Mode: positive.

{"spectrum_id": 1, "pepmass": 566.2573, "charge_state": "1+", "Mz": [226.1191, 70.0656, 115.0868, 341.1826, 340.1622, 209.0561, 323.1351, 278.1135, 324.1556, 434.1678, 198.1239, 451.1942, 306.1082, 116.0707, 227.1224, 227.1031, 84.0446, 295.1399, 226.0827, 181.0611, 195.0768, 516.4053], "h": [100, 93, 49, 19, 13, 12, 9, 9, 8, 7, 6, 5, 5, 4, 4, 3, 3, 3, 3, 3, 2, 2], "label": ["C10H16N3O3+", "C4H8N+", "C5H11N2O+", "C15H25N4O5+", "C14H22N5O5+", "C9H9N2O4+", "", "C13H16N3O4+", "C15H22N3O5+", "C19H24N5O7+", "C9H16N3O2+", "C19H27N6O7+", "C14H16N3O5+", "", "", "", "", "", "", "", "", ""]}
Result: Ion C24H36N7O9+, likely [M+H]+ of C24H35N7O9; structure open. Class: Polypeptides. Estimated probability 0.99. RT = 3.3 min.
Structure candidates for C24H35N7O9 [M+H]+, most likely first: 16% NC(=O)CCC(NC(=O)C1CCCN1C(=O)C(CC(N)=O)NC(=O)C1CCC(=O)N1)C(=O)N1CCCC1C(=O)O (in silico); 84% not listed

{"spectrum_id": 2, "pepmass": 332.3309, "charge_state": "1+", "Mz": [332.3311, 91.0543, 240.2687, 58.0656, 241.2721, 92.0576], "h": [100, 56, 27, 20, 2, 2], "label": ["C23H42N+ (precursor)", "C7H7+", "C16H34N+ loss of C7H8", "C3H8N+", "", ""]}
Result: Benzyl-dimethyl-tetradecylammonium, CCCCCCCCCCCCCC[N+](C)(C)Cc1ccccc1 or a close isomer (C23H42N, [M]+). Class: Benzene and substituted derivatives. Estimated probability 0.97. RT = 61.4 min.
Structure candidates for C23H42N [M]+, most likely first: 97% Benzyl-dimethyl-tetradecylammonium, CCCCCCCCCCCCCC[N+](C)(C)Cc1ccccc1; 3% not listed

{"spectrum_id": 3, "pepmass": 562.2828, "charge_state": "1+", "Mz": [562.2844, 227.1143, 359.2045, 262.1512, 116.0708, 126.0552, 244.1407, 144.0658, 138.0552, 465.2311, 60.0449, 70.0655, 186.0764, 209.1037, 115.0868, 342.1779, 204.0871, 84.0446, 185.0924, 202.1189, 341.1939, 138.0664, 447.2205, 255.1454, 113.0711, 96.0445, 98.0602, 168.0658], "h": [100, 47, 44, 28, 24, 20, 17, 14, 14, 12, 11, 9, 8, 6, 6, 5, 5, 5, 4, 4, 4, 3, 3, 3, 3, 3, 3, 3], "label": ["C22H40N7O10+ (precursor)", "C9H15N4O3+", "C14H27N6O5+", "C9H20N5O4+", "C5H10NO2+", "C6H8NO2+", "C9H18N5O3+", "C6H10NO3+", "C7H8NO2+", "C17H33N6O9+ loss of C5H7NO", "C2H6NO+", "C4H8N+", "C8H12NO4+", "C9H13N4O2+", "C5H11N2O+", "C14H24N5O5+", "C8H14NO5+", "C4H6NO+", "C8H13N2O3+", "C8H16N3O3+", "C14H25N6O4+", "C6H8N3O+", "C17H31N6O8+", "C11H19N4O3+", "C5H9N2O+", "C5H6NO+", "C5H8NO+", "C8H10NO3+"]}
Result: Ion C22H40N7O10+, likely [M+H]+ of C22H39N7O10; structure open. Estimated probability 1.00. RT = 1.0 min.
Structure candidates for C22H39N7O10 [M+H]+, most likely first: 18% CC(=O)NC1C(OCC(N)C(=O)NC(CCCNC(=N)N)C(=O)N2CCCC2C(=O)O)OC(CO)C(O)C1O (in silico); 82% not listed

{"spectrum_id": 4, "pepmass": 454.2660, "charge_state": "1+", "Mz": [339.2032, 129.1023, 240.1345, 116.0707, 321.1922, 72.0811, 222.1241, 84.0810, 215.1394, 454.2665, 311.2074, 256.1656, 183.1494, 70.0655, 340.2064, 139.0867, 241.1378, 322.1955, 193.1337, 84.0446, 210.1603, 195.1130], "h": [100, 74, 63, 55, 40, 36, 31, 27, 23, 22, 16, 11, 10, 7, 7, 6, 4, 4, 3, 3, 2, 2], "label": ["C16H27N4O4+", "C6H13N2O+", "C11H18N3O3+", "C5H10NO2+", "C16H25N4O3+", "C4H10N+", "C11H16N3O2+", "C5H10N+", "C10H19N2O3+", "C21H36N5O6+ (precursor)", "C15H27N4O3+", "C12H22N3O3+", "C10H19N2O+", "C4H8N+", "", "C7H11N2O+", "", "", "", "", "", ""]}
Result: Ion C21H36N5O6+, likely [M+H]+ of C21H35N5O6; structure open. Estimated probability 0.98. RT = 6.2 min.
Structure candidates for C21H35N5O6 [M+H]+, most likely first: 21% CC(C)C(NC(=O)C(CCCCN)NC(=O)C1CCC(=O)N1)C(=O)N1CCCC1C(=O)O (in silico); 79% not listed

{"spectrum_id": 5, "pepmass": 514.2614, "charge_state": "1+", "Mz": [514.2626, 86.0966, 268.1404, 70.0655, 112.0870, 240.1457, 251.1140, 209.0923, 247.1289, 115.0867, 84.0446, 286.1508, 381.2249, 399.2356, 353.2301, 336.2030, 129.0659, 208.1083, 226.1189, 181.0974, 113.0710, 140.0820, 269.1438, 69.0703, 364.1986, 223.1193, 206.0927, 225.1713], "h": [100, 84, 52, 19, 18, 16, 16, 9, 9, 8, 7, 7, 6, 6, 5, 5, 4, 4, 4, 4, 3, 2, 2, 2, 2, 2, 2, 2], "label": ["C21H36N7O8+ (precursor)", "C5H12N+", "", "C4H8N+", "C5H10N3+", "C10H18N5O2+", "C11H15N4O3+", "C10H13N2O3+", "C10H19N2O5+", "C5H11N2O+", "C4H6NO+", "", "", "C17H31N6O5+", "C16H29N6O3+", "", "C5H9N2O2+", "C10H14N3O2+", "C10H16N3O3+", "C9H13N2O2+", "C5H9N2O+", "", "", "", "", "", "", ""]}
Result: Ion C21H36N7O8+, likely [M+H]+ of C21H35N7O8; structure open. Estimated probability 0.99. RT = 3.9 min

{"spectrum_id": 6, "pepmass": 399.2505, "charge_state": "1+", "Mz": [199.0733, 57.0705, 101.0963, 299.1618, 83.0858, 55.0548, 143.0107, 98.9843, 59.0497, 125.0000, 399.2515, 142.1229, 200.0766, 300.1651, 357.1479, 243.0995, 358.1510], "h": [100, 84, 47, 39, 33, 30, 18, 14, 7, 6, 6, 3, 3, 3, 3, 2, 2], "label": ["C6H16O5P+", "C4H9+ (piece *CCCC)", "C6H13O+ (piece *CCOCCCC)", "C12H28O6P+ (piece *OP(=O)(OCCOCCCC)OCCOCCCC)", "C6H11+", "C4H7+", "C2H8O5P+", "H4O4P+", "C3H7O+", "C2H6O4P+", "C18H40O7P+ (precursor)", "", "", "", "", "", ""]}
Result: C18H39O7P, seen as [M+H]+; assigned to Tri(butoxyethyl)phosphate, CCCCOCCOP(=O)(OCCOCCCC)OCCOCCCC. Class: Organic phosphoric acids and derivatives. Estimated probability 0.97. RT = 56.3 min.
Structure candidates for C18H39O7P [M+H]+, most likely first: 97% Tri(butoxyethyl)phosphate, CCCCOCCOP(=O)(OCCOCCCC)OCCOCCCC; 3% not listed

{"spectrum_id": 7, "pepmass": 363.1773, "charge_state": "1+", "Mz": [115.0867, 249.0985, 221.1038, 363.1783, 70.0655, 110.0714, 176.0821, 166.0614, 204.0772, 250.1018, 222.1071, 116.0900, 263.1140], "h": [100, 74, 66, 35, 26, 23, 18, 7, 6, 5, 4, 3, 3], "label": ["C5H11N2O+ (piece *N1CCCC1C(=N)O)", "C11H13N4O3+ (piece *C(=O)C(Cc1cnc[nH]1)N=C(O)C1CCC(O)=N1)", "C10H13N4O2+ (piece *C(Cc1cnc[nH]1)N=C(O)C1CCC(O)=N1)", "C16H23N6O4+ (precursor)", "C4H8N+ pyrrolinium (proline/pyrrolidine immonium)", "C5H8N3+ histidine immonium", "C9H10N3O+", "C7H8N3O2+", "C10H10N3O2+", "", "", "", "C12H15N4O3+"]}
Result: Level 2: Thyrotropin releasing hormone | C16H22N6O4 | [M+H]+ | N=C(O)C1CCCN1C(=O)C(Cc1cnc[nH]1)N=C(O)C1CCC(O)=N1 No standard was run, so an isomer is possible. Compound class: Organic acids and derivatives > Carboxylic acids and derivatives. RT = 1.1 min

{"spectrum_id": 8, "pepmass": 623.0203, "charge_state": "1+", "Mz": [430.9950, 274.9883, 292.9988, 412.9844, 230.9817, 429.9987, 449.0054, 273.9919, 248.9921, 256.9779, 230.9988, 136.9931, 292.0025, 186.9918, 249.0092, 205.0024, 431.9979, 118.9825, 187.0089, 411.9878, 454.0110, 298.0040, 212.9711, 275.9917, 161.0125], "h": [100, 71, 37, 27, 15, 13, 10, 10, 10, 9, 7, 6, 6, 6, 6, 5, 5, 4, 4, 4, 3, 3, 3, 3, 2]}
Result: Not annotated. RT = 1.2 min

{"spectrum_id": 9, "pepmass": 453.0868, "charge_state": "1+", "Mz": [129.0184, 69.0339, 87.0443, 261.0607, 215.0555, 243.0503, 157.0135, 155.0342, 147.0291, 139.0028, 197.0448, 115.0392, 447.3478, 111.0079, 233.0660, 225.0399, 105.0549, 371.0616, 448.3510, 361.0772, 279.0709, 389.0722, 407.0830, 68.9975, 110.0715, 262.0639, 130.0219, 199.0604], "h": [100, 81, 55, 48, 44, 40, 24, 21, 18, 18, 17, 17, 13, 11, 10, 8, 6, 4, 4, 4, 4, 3, 3, 3, 3, 3, 3, 3], "label": ["C5H5O4+", "C4H5O+", "C4H7O2+", "C10H13O8+", "C9H11O6+", "C10H11O7+", "C6H5O5+", "C7H7O4+", "C5H7O5+", "", "C9H9O5+", "C5H7O3+", "", "C5H3O3+", "C9H13O7+", "C10H9O6+", "C4H9O3+", "C15H15O11+ loss of CH6O4", "", "", "", "", "", "", "", "", "", ""]}
Result: Best ion formula, uncertain: C16H21O15+. Estimated probability 0.81. RT = 1.3 min

{"spectrum_id": 10, "pepmass": 507.2664, "charge_state": "1+", "Mz": [126.0552, 173.0925, 145.0975, 84.0447, 204.0871, 304.1866, 144.0659, 186.0765, 138.0552, 132.1022, 203.1395, 86.0967, 74.0604, 101.0712, 60.0449, 168.0659, 127.0585, 96.0446, 98.0603, 286.1763, 174.0959], "h": [100, 89, 82, 34, 30, 22, 18, 17, 14, 13, 12, 10, 7, 7, 7, 4, 3, 3, 3, 2, 2], "label": ["C6H8NO2+", "C7H13N2O3+", "C6H13N2O2+", "C4H6NO+", "C8H14NO5+", "C13H26N3O5+", "C6H10NO3+", "C8H12NO4+", "C7H8NO2+", "C6H14NO2+", "C9H19N2O3+", "C5H12N+", "C3H8NO+", "C4H9N2O+", "C2H6NO+", "C8H10NO3+", "", "", "", "", ""]}
Result: Ion C21H39N4O10+, likely [M+H]+ of C21H38N4O10; structure open. Estimated probability 1.00. RT = 2.8 min

{"spectrum_id": 11, "pepmass": 458.2715, "charge_state": "1+", "Mz": [458.2732, 227.1144, 215.1396, 244.1408, 70.0656, 359.2046, 209.1037, 185.0925, 115.0868, 138.0664, 60.0449, 262.1513, 112.0871, 228.1178, 185.1037, 216.1429, 150.0553, 214.1302, 202.1189, 60.0562, 113.0711, 95.0606, 116.0708, 157.0976, 169.1339], "h": [100, 56, 36, 22, 21, 12, 7, 6, 5, 4, 4, 3, 2, 2, 2, 2, 2, 2, 2, 2, 1, 1, 1, 1, 1], "label": ["C19H36N7O6+ (precursor)", "C9H15N4O3+", "C10H19N2O3+", "C9H18N5O3+", "C4H8N+", "C14H27N6O5+ loss of C5H9NO", "C9H13N4O2+", "C8H13N2O3+", "C5H11N2O+", "C6H8N3O+", "C2H6NO+", "C9H20N5O4+", "C5H10N3+", "", "", "", "", "", "", "", "", "", "", "", ""]}
Result: Ion C19H36N7O6+, likely [M+H]+ of C19H35N7O6; structure open. Class: Polypeptides. Estimated probability 0.96. RT = 1.3 min.
Structure candidates for C19H35N7O6 [M+H]+, most likely first: 20% CC(C)C(NC(=O)C1CCCN1C(=O)C(CCCNC(=N)N)NC(=O)C(N)CO)C(=O)O (in silico); 80% not listed

{"spectrum_id": 12, "pepmass": 491.2343, "charge_state": "1+", "Mz": [116.0708, 126.0552, 145.0974, 173.0925, 288.1555, 84.0447, 204.0871, 186.0764, 144.0658, 138.0552, 70.0656, 187.1081, 117.0742], "h": [100, 35, 15, 14, 13, 12, 8, 7, 6, 5, 5, 3, 2], "label": ["C5H10NO2+", "C6H8NO2+", "C6H13N2O2+", "C7H13N2O3+", "C12H22N3O5+", "C4H6NO+", "C8H14NO5+", "C8H12NO4+", "C6H10NO3+", "C7H8NO2+", "C4H8N+", "", ""]}
Result: Ion C20H35N4O10+, likely [M+H]+ of C20H34N4O10; structure open. Class: Carboxylic acids and derivatives. Estimated probability 1.00. RT = 1.1 min.
Structure candidates for C20H34N4O10 [M+H]+, most likely first: 18% CC(=O)NC1C(OC(C)C(N)C(=O)NC(C)C(=O)N2CCCC2C(=O)O)OC(CO)C(O)C1O (in silico); 82% not listed

{"spectrum_id": 13, "pepmass": 357.2136, "charge_state": "1+", "Mz": [129.1024, 240.1347, 357.2140, 84.0810, 258.1451, 222.1242, 72.0812, 223.1082, 84.0447, 139.0868, 91.0575, 118.0864, 130.1058, 195.1131, 339.2034, 256.1658], "h": [100, 34, 29, 18, 13, 10, 7, 4, 4, 3, 3, 3, 3, 3, 2, 2], "label": ["C6H13N2O+", "C11H18N3O3+", "C16H29N4O5+ (precursor)", "C5H10N+", "C11H20N3O4+ loss of C5H9NO", "C11H16N3O2+", "C4H10N+", "C11H15N2O3+", "", "", "", "", "", "", "", ""]}
Result: Ion formula C16H29N4O5+; adduct and structure open. Estimated probability 0.97. RT = 2.7 min.
Structure candidates, most likely first: 17% Glu-Lys-Val, CC(C)C(NC(=O)C(CCCCN)NC(=O)C(N)CCC(=O)O)C(=O)O as [M+H-H2O]+; 11% CC(C)C(NC(=O)C(CCCCN)NC(=O)C1CCC(=O)N1)C(=O)O as [M+H]+ (in silico); 72% not listed

{"spectrum_id": 14, "pepmass": 507.2659, "charge_state": "1+", "Mz": [173.0923, 126.0551, 145.0973, 204.0870, 84.0446, 144.0657, 138.0551, 304.1864, 186.0764, 132.1021, 203.1394, 74.0604, 60.0449, 101.0711, 86.0966, 168.0658, 98.0602, 96.0445, 174.0957, 447.3477, 127.0584, 97.0286, 127.0391, 305.1898, 108.0445, 286.1759], "h": [100, 98, 84, 36, 32, 32, 29, 29, 29, 15, 15, 10, 10, 9, 8, 8, 5, 5, 4, 3, 3, 3, 2, 2, 2, 2], "label": ["C7H13N2O3+", "C6H8NO2+", "C6H13N2O2+", "C8H14NO5+", "C4H6NO+", "C6H10NO3+", "C7H8NO2+", "C13H26N3O5+", "C8H12NO4+", "C6H14NO2+", "C9H19N2O3+", "C3H8NO+", "C2H6NO+", "C4H9N2O+", "C5H12N+", "C8H10NO3+", "C5H8NO+", "C5H6NO+", "", "", "", "", "", "", "", ""]}
Result: Ion C21H39N4O10+, likely [M+H]+ of C21H38N4O10; structure open. Estimated probability 1.00. RT = 2.4 min

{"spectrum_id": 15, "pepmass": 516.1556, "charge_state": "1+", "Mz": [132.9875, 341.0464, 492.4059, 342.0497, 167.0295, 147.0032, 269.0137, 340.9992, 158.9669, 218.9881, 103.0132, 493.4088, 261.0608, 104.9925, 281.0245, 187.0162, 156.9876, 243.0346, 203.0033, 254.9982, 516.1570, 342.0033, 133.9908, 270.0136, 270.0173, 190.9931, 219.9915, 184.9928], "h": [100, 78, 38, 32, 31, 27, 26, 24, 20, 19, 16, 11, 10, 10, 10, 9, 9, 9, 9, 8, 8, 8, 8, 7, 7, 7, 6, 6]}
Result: No annotation. RT = 1.4 min

{"spectrum_id": 16, "pepmass": 421.2324, "charge_state": "1+", "Mz": [421.2335, 146.9820, 321.1441, 221.0555, 203.0447, 141.0888, 322.1474], "h": [100, 41, 31, 13, 7, 2, 2], "label": ["C18H39NaO7P+ (precursor)", "C2H5NaO4P+", "C12H27NaO6P+", "C6H15NaO5P+", "C6H13NaO4P+", "C6H14NaO2+", ""]}
Result: Ion C18H39NaO7P+, likely [M+Na]+ of C18H39O7P; structure open. Class: Organic phosphoric acids and derivatives. Estimated probability 1.00. RT = 56.2 min.
Structure candidates for C18H39O7P [M+Na]+, most likely first: 17% Tri(butoxyethyl)phosphate, CCCCOCCOP(=O)(OCCOCCCC)OCCOCCCC; 83% not listed

{"spectrum_id": 17, "pepmass": 653.2869, "charge_state": "1+", "Mz": [116.0708, 126.0552, 204.0871, 186.0764, 366.1403, 288.1554, 84.0447, 145.0974, 173.0925, 138.0552, 144.0658, 168.0659, 70.0656, 187.1081, 460.9561, 478.9666, 60.0449, 447.3475, 74.0605], "h": [100, 89, 38, 22, 22, 21, 15, 15, 13, 12, 9, 7, 4, 4, 4, 4, 3, 2, 2], "label": ["C5H10NO2+", "C6H8NO2+", "C8H14NO5+", "C8H12NO4+", "C14H24NO10+", "C12H22N3O5+", "C4H6NO+", "C6H13N2O2+", "C7H13N2O3+", "C7H8NO2+", "C6H10NO3+", "C8H10NO3+", "C4H8N+", "C8H15N2O3+", "", "", "", "", ""]}
Result: Ion C26H45N4O15+, likely [M+H]+ of C26H44N4O15; structure open. Class: Polypeptides. Estimated probability 0.97. RT = 1.3 min.
Structure candidates for C26H44N4O15 [M+H]+, most likely first: 18% CC(=O)NC1C(OC(C)C(N)C(=O)NC(C)C(=O)N2CCCC2C(=O)O)OC(CO)C(O)C1OC1OC(CO)C(O)C(O)C1O (in silico); 82% not listed

{"spectrum_id": 18, "pepmass": 304.3002, "charge_state": "1+", "Mz": [304.2996, 91.0543, 212.2375, 58.0656, 213.2409, 92.0576], "h": [100, 56, 27, 18, 2, 2], "label": ["C21H38N+ (precursor)", "C7H7+", "C14H30N+ loss of C7H8", "C3H8N+", "", ""]}
Result: Benzododecinium, CCCCCCCCCCCC[N+](C)(C)Cc1ccccc1 or a close isomer (C21H38N, [M]+). Class: Benzene and substituted derivatives. Estimated probability 0.97. RT = 57.5 min.
Structure candidates for C21H38N [M]+, most likely first: 97% Benzododecinium, CCCCCCCCCCCC[N+](C)(C)Cc1ccccc1; 3% not listed

{"spectrum_id": 19, "pepmass": 493.0792, "charge_state": "1+", "Mz": [493.0810, 319.0639, 215.0167, 403.0856, 169.0475, 129.0184, 301.0529, 239.0530, 87.0443, 69.0339, 211.0581, 475.0704, 433.0597, 229.0687, 169.0111, 243.0503, 283.0425, 320.0672, 157.0135, 154.9954, 447.0755, 389.0699, 343.0644, 155.0342, 313.0892, 145.0474, 431.0806, 139.0028], "h": [100, 36, 20, 13, 11, 6, 6, 6, 5, 5, 5, 4, 4, 4, 3, 3, 2, 2, 2, 2, 2, 2, 2, 2, 2, 2, 2, 1], "label": ["C16H22NaO16+ (precursor)", "C10H16NaO10+", "C6H8NaO7+", "C14H20NaO12+ loss of C2H2O4", "C6H10NaO4+", "C5H5O4+", "C10H14NaO9+", "C9H12NaO6+", "C4H7O2+", "C4H5O+", "C8H12NaO5+", "C16H20NaO15+ loss of H2O", "C14H18NaO14+ loss of C2H4O2", "C8H14NaO6+", "C5H6NaO5+", "C10H11O7+", "C10H12NaO8+", "", "C6H5O5+", "C4H4NaO5+", "C15H20NaO14+ loss of CH2O2", "C13H18NaO12+", "C12H16NaO10+", "C7H7O4+", "C12H18NaO8+", "C4H10NaO4+", "C15H20NaO13+ loss of CH2O3", ""]}
Result: Ion C16H22NaO16+, likely [M+Na]+ of C16H22O16; structure open. Class: Carboxylic acids and derivatives. Estimated probability 0.98. RT = 1.3 min.
Structure candidates for C16H22O16 [M+Na]+, most likely first: 18% O=C(O)CC(O)(CC(=O)OCC(O)C(O)COC(=O)CC(O)(CC(=O)O)C(=O)O)C(=O)O (in silico); 3% O=C(O)CC(O)(CC(=O)OCC(O)C(CO)OC(=O)CC(O)(CC(=O)O)C(=O)O)C(=O)O (in silico); 79% not listed

{"spectrum_id": 20, "pepmass": 488.1242, "charge_state": "1+", "Mz": [129.0184, 261.0607, 87.0443, 243.0503, 215.0554, 69.0339, 147.0291, 157.0135, 279.0712, 105.0548, 453.0884, 115.0392, 407.0829, 155.0342, 447.3476, 197.0449, 233.0660, 139.0028, 435.0778, 225.0399, 389.0723, 123.0654, 262.0640, 371.0617, 361.0775, 111.0079, 448.3510, 417.0673], "h": [100, 100, 64, 61, 52, 48, 34, 26, 22, 20, 17, 17, 17, 16, 15, 14, 14, 13, 9, 9, 8, 6, 6, 6, 5, 5, 5, 4], "label": ["C5H5O4+", "C10H13O8+", "C4H7O2+", "C10H11O7+", "C9H11O6+", "C4H5O+", "C5H7O5+", "C6H5O5+", "C10H15O9+", "C4H9O3+", "C16H21O15+ loss of H2O + NH3", "C5H7O3+", "C15H19O13+ loss of CH7NO3", "C7H7O4+", "", "C9H9O5+", "C9H13O7+", "", "C16H19O14+ loss of 2 H2O + NH3", "C10H9O6+", "C15H17O12+ loss of CH9NO4", "C4H11O4+", "", "C15H15O11+", "C14H17O11+", "C5H3O3+", "", ""]}
Result: Ion formula C16H26NO16+; adduct and structure open. Class: Carboxylic acids and derivatives. Estimated probability 0.99. RT = 1.4 min

{"spectrum_id": 21, "pepmass": 435.0767, "charge_state": "1+", "Mz": [69.0339, 129.0184, 87.0443, 139.0028, 243.0503, 157.0135, 215.0555, 155.0342, 111.0079, 261.0607, 197.0448, 225.0399, 147.0291, 105.0548, 115.0392, 68.9976, 371.0618, 233.0660, 199.0605, 353.0511, 175.0241, 389.0723, 244.0536, 57.0341, 59.0497, 61.0289, 70.0373], "h": [100, 90, 79, 44, 44, 40, 29, 24, 18, 16, 15, 14, 10, 10, 8, 6, 5, 5, 4, 3, 3, 3, 3, 2, 2, 2, 2], "label": ["C4H5O+", "C5H5O4+", "C4H7O2+", "", "C10H11O7+", "C6H5O5+", "C9H11O6+", "C7H7O4+", "C5H3O3+", "C10H13O8+", "C9H9O5+", "C10H9O6+", "C5H7O5+", "C4H9O3+", "C5H7O3+", "C3HO2+", "C15H15O11+ loss of CH2O2 + H2O", "C9H13O7+", "", "", "", "", "", "", "", "", ""]}
Result: Best ion formula, uncertain: C16H19O14+. Class: Carboxylic acids and derivatives. Estimated probability 0.74. RT = 1.4 min

{"spectrum_id": 22, "pepmass": 519.2659, "charge_state": "1+", "Mz": [116.0707, 126.0551, 173.1288, 204.0870, 84.0446, 201.1236, 186.0763, 144.0657, 138.0551, 70.0655, 316.1870, 60.0449, 117.0741, 86.0966, 168.0657], "h": [100, 63, 26, 21, 15, 13, 10, 8, 7, 6, 4, 3, 3, 2, 2], "label": ["C5H10NO2+", "C6H8NO2+", "C8H17N2O2+", "C8H14NO5+", "C4H6NO+", "C9H17N2O3+", "C8H12NO4+", "C6H10NO3+", "C7H8NO2+", "C4H8N+", "C14H26N3O5+", "", "", "", ""]}
Result: Ion C22H39N4O10+, likely [M+H]+ of C22H38N4O10; structure open. Class: Carboxylic acids and derivatives. Estimated probability 1.00. RT = 4.3 min

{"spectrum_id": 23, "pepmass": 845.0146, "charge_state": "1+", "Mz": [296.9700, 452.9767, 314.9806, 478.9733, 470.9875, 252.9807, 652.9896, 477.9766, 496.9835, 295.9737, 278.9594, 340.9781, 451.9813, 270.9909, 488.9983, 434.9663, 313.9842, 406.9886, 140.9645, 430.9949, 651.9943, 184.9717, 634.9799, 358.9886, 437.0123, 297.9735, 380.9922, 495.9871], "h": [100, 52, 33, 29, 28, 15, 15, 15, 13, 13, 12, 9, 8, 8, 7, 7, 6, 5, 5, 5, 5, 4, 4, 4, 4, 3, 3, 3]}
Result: No confident match or formula. RT = 1.0 min

{"spectrum_id": 24, "pepmass": 364.1612, "charge_state": "1+", "Mz": [249.0985, 221.1038, 110.0715, 364.1624, 176.0822, 116.0708, 267.1089, 204.0772, 70.0656, 166.0614, 250.1018, 222.1071, 115.0868, 84.0447], "h": [100, 93, 34, 29, 25, 23, 9, 9, 8, 8, 8, 7, 5, 2], "label": ["C11H13N4O3+", "C10H13N4O2+ (piece *C(Cc1cnc[nH]1)NC(=O)C1CCC(=O)N1)", "C5H8N3+ histidine immonium", "C16H22N5O5+ (precursor)", "C9H10N3O+", "C5H10NO2+", "C11H15N4O4+ loss of C5H7NO", "C10H10N3O2+", "C4H8N+ pyrrolinium (proline/pyrrolidine immonium)", "C7H8N3O2+", "", "", "", "C4H6NO+ (piece *C1CCC(=O)N1)"]}
Result: Putatively Pglu-his-pro (C16H21N5O5, [M+H]+): O=C1CCC(C(=O)NC(Cc2cnc[nH]2)C(=O)N2CCCC2C(=O)O)N1. Compound class: Polypeptides. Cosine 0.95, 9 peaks. RT = 1.2 min

{"spectrum_id": 25, "pepmass": 442.3889, "charge_state": "1+", "Mz": [442.3899, 73.0288, 256.2274, 370.3687, 57.0704, 302.2324, 184.2063, 371.3721, 85.1014, 116.0708, 71.0859, 230.2118, 257.2307, 130.0865], "h": [100, 49, 20, 19, 8, 7, 6, 3, 3, 2, 2, 2, 1, 1], "label": ["C26H52NO4+ (precursor)", "C3H5O2+", "C15H30NO2+", "C23H48NO2+ loss of C3H4O2", "C4H9+", "C16H32NO4+", "C12H26N+", "", "C6H13+", "C5H10NO2+", "C5H11+", "", "", ""]}
Result: Ion formula C26H52NO4+; adduct and structure open. Estimated probability 0.90. RT = 62.3 min

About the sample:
Source: Micrurus nigrocinctus
Instrument: Q Exactive
Preparation in this study: Venom analysed by top-down LC-MS/MS on a Q Exactive, either native or after disulfide reduction.
Study design: Top-down proteomics of venoms from five coral snake (Micrurus) species. Each venom was analysed in native and reduced form, in duplicate, to compare species and the effect of disulfide reduction.
Treatment: native (no reduction)
Material: venom
Data set: Micrurus Top-down Venom Proteomics
Tags: Micrurus, Snake Venom, Top-down Proteomics, Top-down Venomics
